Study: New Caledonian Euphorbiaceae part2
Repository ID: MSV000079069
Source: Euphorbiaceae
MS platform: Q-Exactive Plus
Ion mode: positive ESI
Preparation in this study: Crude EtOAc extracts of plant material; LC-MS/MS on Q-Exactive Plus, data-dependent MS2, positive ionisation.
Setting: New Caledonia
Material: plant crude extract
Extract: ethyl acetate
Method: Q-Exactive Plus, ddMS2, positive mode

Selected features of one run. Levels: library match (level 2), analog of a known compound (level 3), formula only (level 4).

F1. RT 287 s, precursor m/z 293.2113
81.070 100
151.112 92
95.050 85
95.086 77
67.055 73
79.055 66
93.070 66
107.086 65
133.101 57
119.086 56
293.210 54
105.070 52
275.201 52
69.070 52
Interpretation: [M+H-H2O]+ of FA 18:3;O2, C18H30O4; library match, given at the level the spectrum supports. Only the carbons, unsaturation and extra oxygens of the chain are known. Compound class: fatty acid.
Annotated peaks: m/z 293.210 C18H29O3+ (precursor) | m/z 275.201 C18H27O2+ loss of H2O | m/z 151.112 C10H15O+ loss of C8H14O2 | m/z 133.101 C10H13+ loss of C8H16O3 | m/z 119.086 C9H11+ loss of C9H18O3 | m/z 107.086 C8H11+ loss of C10H18O3 | m/z 105.070 C8H9+ loss of C10H20O3 | m/z 95.086 C7H11+ loss of C11H18O3 | m/z 95.050 C6H7O+ loss of C12H22O2 | m/z 93.070 C7H9+ | m/z 81.070 C6H9+ | m/z 79.055 C6H7+ | m/z 69.070 C5H9+ | m/z 67.055 C5H7+

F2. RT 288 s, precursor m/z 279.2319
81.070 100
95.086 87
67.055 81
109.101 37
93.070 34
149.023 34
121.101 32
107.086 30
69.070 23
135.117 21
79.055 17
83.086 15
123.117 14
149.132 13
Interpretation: C18H32O3, seen as [M+H-H2O]+: FA 18:2;O. Compound class: fatty acid.
Annotated peaks: m/z 149.132 C11H17+ loss of C7H14O2 | m/z 135.117 C10H15+ loss of C8H16O2 | m/z 123.117 C9H15+ loss of C9H16O2 | m/z 109.101 C8H13+ loss of C10H18O2 | m/z 107.086 C8H11+ loss of C10H20O2 | m/z 95.086 C7H11+ loss of C11H20O2 | m/z 93.070 C7H9+ loss of C11H22O2 | m/z 83.086 C6H11+ loss of C12H20O2 | m/z 81.070 C6H9+ loss of C12H22O2 | m/z 79.055 C6H7+ | m/z 69.070 C5H9+ | m/z 67.055 C5H7+

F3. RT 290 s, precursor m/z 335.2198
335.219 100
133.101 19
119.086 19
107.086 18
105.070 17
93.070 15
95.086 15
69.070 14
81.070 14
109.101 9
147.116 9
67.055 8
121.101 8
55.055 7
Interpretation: Formula C20H30O4, ion [M+H]+. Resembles 7-hydroxy-1,4a-dimethyl-9-oxo-7-propan-2-yl-2,3,4,4b,5,6,10,10a-octahydrophenanthrene-1-carboxylic acid (CC(C)C1(O)C=C2C(=O)CC3C(C)(C(=O)O)CCCC3(C)C2CC1) but not peak for peak; possibly an isomer. The isomer 14-deoxyandrographolide (C=C1CCC2C(C)(CO)C(O)CCC2(C)C1CCC1=CCOC1=O) fits about as well. (Lipids and lipid-like molecules / Prenol lipids).
Annotated peaks: m/z 335.219 C20H31O4+ (precursor) | m/z 133.101 C10H13+ | m/z 119.086 C9H11+ | m/z 109.101 C8H13+ | m/z 107.086 C8H11+ | m/z 105.070 C8H9+ | m/z 95.086 C7H11+ | m/z 93.070 C7H9+ | m/z 81.070 C6H9+ | m/z 69.070 C5H9+ | m/z 67.055 C5H7+ | m/z 55.055 C4H7+

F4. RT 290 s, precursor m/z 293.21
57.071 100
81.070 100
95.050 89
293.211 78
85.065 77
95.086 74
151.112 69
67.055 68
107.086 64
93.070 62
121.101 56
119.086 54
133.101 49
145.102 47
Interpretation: Level 4: C18H29O3+.
Annotated peaks: m/z 293.211 C18H29O3+ (precursor) | m/z 151.112 C10H15O+ loss of C8H14O2 | m/z 145.102 C11H13+ loss of C7H16O3 | m/z 133.101 C10H13+ loss of C8H16O3 | m/z 119.086 C9H11+ loss of C9H18O3 | m/z 107.086 C8H11+ loss of C10H18O3 | m/z 95.086 C7H11+ loss of C11H18O3 | m/z 95.050 C6H7O+ loss of C12H22O2 | m/z 93.070 C7H9+ | m/z 85.065 C5H9O+ | m/z 81.070 C6H9+ | m/z 67.055 C5H7+ | m/z 57.071 C4H9+

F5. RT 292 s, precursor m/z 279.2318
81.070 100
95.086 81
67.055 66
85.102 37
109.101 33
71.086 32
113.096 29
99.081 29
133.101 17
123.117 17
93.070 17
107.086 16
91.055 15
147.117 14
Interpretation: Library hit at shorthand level: FA 18:2;O | C18H32O3 | [M+H-H2O]+. Class: fatty acid.
Annotated peaks: m/z 147.117 C11H15+ loss of C7H16O2 | m/z 133.101 C10H13+ loss of C8H18O2 | m/z 123.117 C9H15+ loss of C9H16O2 | m/z 113.096 C7H13O+ loss of C11H18O | m/z 109.101 C8H13+ loss of C10H18O2 | m/z 107.086 C8H11+ loss of C10H20O2 | m/z 99.081 C6H11O+ loss of C12H20O | m/z 95.086 C7H11+ loss of C11H20O2 | m/z 93.070 C7H9+ loss of C11H22O2 | m/z 91.055 C7H7+ loss of C11H24O2 | m/z 85.102 C6H13+ loss of C12H18O2 | m/z 81.070 C6H9+ loss of C12H22O2 | m/z 71.086 C5H11+ | m/z 67.055 C5H7+

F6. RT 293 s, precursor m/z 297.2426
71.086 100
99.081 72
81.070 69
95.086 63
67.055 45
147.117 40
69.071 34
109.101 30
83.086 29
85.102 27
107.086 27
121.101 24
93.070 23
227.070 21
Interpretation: FA 18:2;O, C18H32O3, [M+H]+ (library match). Compound class: fatty acid.
Annotated peaks: m/z 147.117 C11H15+ loss of C7H18O3 | m/z 109.101 C8H13+ loss of C10H20O3 | m/z 107.086 C8H11+ loss of C10H22O3 | m/z 99.081 C6H11O+ loss of C12H22O2 | m/z 95.086 C7H11+ | m/z 93.070 C7H9+ | m/z 83.086 C6H11+ | m/z 81.070 C6H9+ | m/z 71.086 C5H11+ | m/z 69.071 C5H9+ | m/z 67.055 C5H7+

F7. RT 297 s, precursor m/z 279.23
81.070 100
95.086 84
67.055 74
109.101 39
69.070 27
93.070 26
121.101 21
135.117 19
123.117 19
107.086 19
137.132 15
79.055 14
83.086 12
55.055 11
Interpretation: [M+H-H2O]+ of FA 18:2;O, C18H32O3; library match, given at the level the spectrum supports. Belongs to fatty acid.
Annotated peaks: m/z 137.132 C10H17+ loss of C8H14O2 | m/z 135.117 C10H15+ loss of C8H16O2 | m/z 123.117 C9H15+ loss of C9H16O2 | m/z 109.101 C8H13+ loss of C10H18O2 | m/z 107.086 C8H11+ loss of C10H20O2 | m/z 95.086 C7H11+ loss of C11H20O2 | m/z 93.070 C7H9+ loss of C11H22O2 | m/z 83.086 C6H11+ loss of C12H20O2 | m/z 81.070 C6H9+ loss of C12H22O2 | m/z 79.055 C6H7+ | m/z 69.070 C5H9+ | m/z 67.055 C5H7+ | m/z 55.055 C4H7+

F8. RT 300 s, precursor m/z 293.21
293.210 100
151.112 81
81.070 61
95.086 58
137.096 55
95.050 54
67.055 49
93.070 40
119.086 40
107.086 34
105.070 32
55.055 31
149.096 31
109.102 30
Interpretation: Formula only (level 4): ion C18H29O3+; adduct uncertain.
Annotated peaks: m/z 293.210 C18H29O3+ (precursor) | m/z 151.112 C10H15O+ loss of C8H14O2 | m/z 149.096 C10H13O+ loss of C8H16O2 | m/z 137.096 C9H13O+ loss of C9H16O2 | m/z 119.086 C9H11+ loss of C9H18O3 | m/z 109.102 C8H13+ loss of C10H16O3 | m/z 107.086 C8H11+ loss of C10H18O3 | m/z 105.070 C8H9+ loss of C10H20O3 | m/z 95.086 C7H11+ loss of C11H18O3 | m/z 95.050 C6H7O+ loss of C12H22O2 | m/z 93.070 C7H9+ | m/z 81.070 C6H9+ | m/z 67.055 C5H7+ | m/z 55.055 C4H7+

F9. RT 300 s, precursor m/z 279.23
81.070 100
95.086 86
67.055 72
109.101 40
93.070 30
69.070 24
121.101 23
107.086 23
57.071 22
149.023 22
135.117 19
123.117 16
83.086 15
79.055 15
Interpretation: Lipid FA 18:2;O (C18H32O3, [M+H-H2O]+), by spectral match. Belongs to fatty acid.
Annotated peaks: m/z 135.117 C10H15+ loss of C8H16O2 | m/z 123.117 C9H15+ loss of C9H16O2 | m/z 109.101 C8H13+ loss of C10H18O2 | m/z 107.086 C8H11+ loss of C10H20O2 | m/z 95.086 C7H11+ loss of C11H20O2 | m/z 93.070 C7H9+ loss of C11H22O2 | m/z 83.086 C6H11+ loss of C12H20O2 | m/z 81.070 C6H9+ loss of C12H22O2 | m/z 79.055 C6H7+ | m/z 69.070 C5H9+ | m/z 67.055 C5H7+ | m/z 57.071 C4H9+

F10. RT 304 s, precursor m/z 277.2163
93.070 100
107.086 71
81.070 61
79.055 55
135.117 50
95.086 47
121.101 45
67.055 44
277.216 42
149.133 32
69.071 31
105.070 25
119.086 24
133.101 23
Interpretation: C18H28O2, seen as [M+H]+: FA 18:4. (fatty acid).
Annotated peaks: m/z 277.216 C18H29O2+ (precursor) | m/z 149.133 C11H17+ loss of C7H12O2 | m/z 135.117 C10H15+ loss of C8H14O2 | m/z 133.101 C10H13+ loss of C8H16O2 | m/z 119.086 C9H11+ loss of C9H18O2 | m/z 107.086 C8H11+ loss of C10H18O2 | m/z 105.070 C8H9+ loss of C10H20O2 | m/z 95.086 C7H11+ loss of C11H18O2 | m/z 93.070 C7H9+ loss of C11H20O2 | m/z 81.070 C6H9+ loss of C12H20O2 | m/z 79.055 C6H7+ loss of C12H22O2 | m/z 69.071 C5H9+ | m/z 67.055 C5H7+

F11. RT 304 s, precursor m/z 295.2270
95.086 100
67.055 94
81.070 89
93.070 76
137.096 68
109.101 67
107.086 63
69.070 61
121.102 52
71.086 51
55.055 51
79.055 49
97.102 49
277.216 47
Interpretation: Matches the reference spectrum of FA 18:3;O: C18H30O3, ion [M+H]+. (fatty acid).
Annotated peaks: m/z 277.216 C18H29O2+ loss of H2O | m/z 137.096 C9H13O+ loss of C9H18O2 | m/z 109.101 C8H13+ loss of C10H18O3 | m/z 107.086 C8H11+ loss of C10H20O3 | m/z 97.102 C7H13+ loss of C11H18O3 | m/z 95.086 C7H11+ | m/z 93.070 C7H9+ | m/z 81.070 C6H9+ | m/z 79.055 C6H7+ | m/z 71.086 C5H11+ | m/z 69.070 C5H9+ | m/z 67.055 C5H7+ | m/z 55.055 C4H7+

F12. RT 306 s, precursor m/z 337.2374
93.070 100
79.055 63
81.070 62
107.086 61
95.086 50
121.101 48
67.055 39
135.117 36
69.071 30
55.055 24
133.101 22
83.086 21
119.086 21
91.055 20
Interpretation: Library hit: Prostaglandin H1; C20H34O5; [M+H-H2O]+; CCCCCC(O)C=CC1C2CC(OO2)C1CCCCCCC(=O)O. Belongs to Fatty Acyls.
Annotated peaks: m/z 135.117 C10H15+ | m/z 133.101 C10H13+ | m/z 119.086 C9H11+ | m/z 107.086 C8H11+ | m/z 95.086 C7H11+ | m/z 93.070 C7H9+ | m/z 91.055 C7H7+ | m/z 83.086 C6H11+ | m/z 81.070 C6H9+ | m/z 79.055 C6H7+ | m/z 69.071 C5H9+ | m/z 67.055 C5H7+ | m/z 55.055 C4H7+
